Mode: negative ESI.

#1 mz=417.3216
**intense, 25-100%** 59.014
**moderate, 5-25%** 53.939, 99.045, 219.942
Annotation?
The ion is C23H45O6-. Confidence 0.98. Elutes at 5.1 min. Energy setting: 30.
Peak assignments: m/z 99.045 C5H7O2-; m/z 59.014 C2H3O2-

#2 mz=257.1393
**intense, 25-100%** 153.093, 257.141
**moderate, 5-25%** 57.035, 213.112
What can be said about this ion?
The ion is C13H21O5-. Confidence 0.99. Elutes at 5.1 min. Energy setting: 30.
Peak assignments: m/z 257.141 C13H21O5- precursor; m/z 213.112 C11H17O4- loss of C2H4O; m/z 153.093 C9H13O2-; m/z 57.035 C3H5O-

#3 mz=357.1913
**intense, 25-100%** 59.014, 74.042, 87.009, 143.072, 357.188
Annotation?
The ion is C18H29O7-. Confidence 0.97. Elutes at 5.1 min. Energy setting: 30.
Peak assignments: m/z 357.188 C18H29O7- precursor; m/z 143.072 C7H11O3-; m/z 87.009 C3H3O3-; m/z 59.014 C2H3O2-

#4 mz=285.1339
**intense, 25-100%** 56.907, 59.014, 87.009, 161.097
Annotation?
The ion is C14H21O6-. Confidence 0.98. Elutes at 5.1 min. Energy setting: 30.
Peak assignments: m/z 161.097 C11H13O-; m/z 87.009 C3H3O3-; m/z 59.014 C2H3O2-

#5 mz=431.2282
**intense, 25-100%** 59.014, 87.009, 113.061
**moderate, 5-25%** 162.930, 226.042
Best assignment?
The ion is C21H35O9-. Confidence 0.97. Elutes at 5.1 min. Energy setting: 30.
Peak assignments: m/z 113.061 C6H9O2-; m/z 87.009 C3H3O3-; m/z 59.014 C2H3O2-

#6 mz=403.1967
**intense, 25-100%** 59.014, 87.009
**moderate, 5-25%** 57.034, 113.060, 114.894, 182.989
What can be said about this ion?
The ion is C19H31O9-. Confidence 0.96. Elutes at 5.1 min. Energy setting: 30.
Peak assignments: m/z 113.060 C6H9O2-; m/z 87.009 C3H3O3-; m/z 59.014 C2H3O2-; m/z 57.034 C3H5O-

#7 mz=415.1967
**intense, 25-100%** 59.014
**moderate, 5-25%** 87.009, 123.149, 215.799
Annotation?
The ion is C20H31O9-. Confidence 0.90. Elutes at 5.1 min. Energy setting: 30.
Peak assignments: m/z 87.009 C3H3O3-; m/z 59.014 C2H3O2-

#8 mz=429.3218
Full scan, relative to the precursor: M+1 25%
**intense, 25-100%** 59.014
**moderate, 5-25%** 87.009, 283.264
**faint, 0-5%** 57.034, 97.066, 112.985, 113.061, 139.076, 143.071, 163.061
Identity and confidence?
Ion formula probably C24H45O6-. Confidence 0.68. Elutes at 5.1 min. Energy setting: 30.
Peak assignments: m/z 283.264 C18H35O2-; m/z 87.009 C3H3O3-; m/z 59.014 C2H3O2-

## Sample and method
Organism: Caenorhabditis elegans
MS platform: Thermo Orbitrap ID-X Tribrid
Study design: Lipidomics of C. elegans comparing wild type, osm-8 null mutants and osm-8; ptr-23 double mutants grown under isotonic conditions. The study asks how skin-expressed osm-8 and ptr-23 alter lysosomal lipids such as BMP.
This injection: material: whole worms (day 1 adults); genotype: wild type; medium: NGM plates with OP50, 51 mM NaCl; time: day 1 adult; method: negative mode lipidomics, C18
Data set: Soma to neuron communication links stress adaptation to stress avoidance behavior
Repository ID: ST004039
